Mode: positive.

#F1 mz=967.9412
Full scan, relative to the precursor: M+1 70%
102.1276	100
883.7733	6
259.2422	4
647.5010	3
Unknown. RT 756 s. Collision energy 23.

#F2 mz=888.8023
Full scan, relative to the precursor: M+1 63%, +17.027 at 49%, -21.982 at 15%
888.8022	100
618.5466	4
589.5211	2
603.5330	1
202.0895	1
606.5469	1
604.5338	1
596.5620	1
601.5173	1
Level 4: C56H106NO6+. RT 758 s. Collision energy 23.
Peaks: 888.8022: C56H106NO6+ (precursor); 618.5466: C39H72NO4+; 606.5469: C38H72NO4+; 603.5330: C39H71O4+; 601.5173: C39H69O4+; 596.5620: C37H74NO4+

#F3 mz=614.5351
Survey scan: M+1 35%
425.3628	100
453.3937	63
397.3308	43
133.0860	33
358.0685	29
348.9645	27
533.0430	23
C36H72NO6+; most likely C36H68O6 as [M+NH4]+. No structure assigned. Likely class: Glycerolipids. Confidence 0.95. RT 759 s. Collision energy 23.
Peaks: 453.3937: C28H53O4+; 425.3628: C26H49O4+; 397.3308: C24H45O4+

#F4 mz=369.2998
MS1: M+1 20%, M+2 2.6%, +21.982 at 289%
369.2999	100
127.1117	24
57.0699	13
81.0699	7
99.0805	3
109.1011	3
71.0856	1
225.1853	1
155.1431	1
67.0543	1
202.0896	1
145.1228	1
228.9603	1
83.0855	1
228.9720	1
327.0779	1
Ion formula C22H41O4+; adduct and structure open. May be an in-source fragment. Confidence 1.00. RT 759 s. Collision energy 23.
Peaks: 369.2999: C22H41O4+ (precursor); 127.1117: C8H15O+; 109.1011: C8H13+; 99.0805: C6H11O+; 81.0699: C6H9+; 71.0856: C5H11+; 57.0699: C4H9+

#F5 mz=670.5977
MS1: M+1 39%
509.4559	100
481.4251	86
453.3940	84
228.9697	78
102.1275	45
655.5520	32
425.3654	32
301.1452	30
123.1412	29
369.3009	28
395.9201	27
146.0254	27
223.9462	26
Ion formula C40H80NO6+; adduct and structure open. Likely class: Glycerolipids. Confidence 0.99. RT 760 s. Collision energy 23.
Peaks: 509.4559: C32H61O4+; 481.4251: C30H57O4+; 453.3940: C28H53O4+; 369.3009: C22H41O4+

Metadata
Organism: Homo sapiens
Acquired on: Thermo Orbitrap Exploris 240
Preparation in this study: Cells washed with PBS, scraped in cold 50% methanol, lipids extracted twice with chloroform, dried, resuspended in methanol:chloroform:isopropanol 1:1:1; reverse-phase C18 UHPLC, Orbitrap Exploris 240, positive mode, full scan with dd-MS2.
Run details: time: 72 hours post infection; material: cultured fibroblast cells; strain: HFF-hTERT fibroblasts; treatment: mock infection; sample source: Primary human fibroblast cells (HFF)
Project: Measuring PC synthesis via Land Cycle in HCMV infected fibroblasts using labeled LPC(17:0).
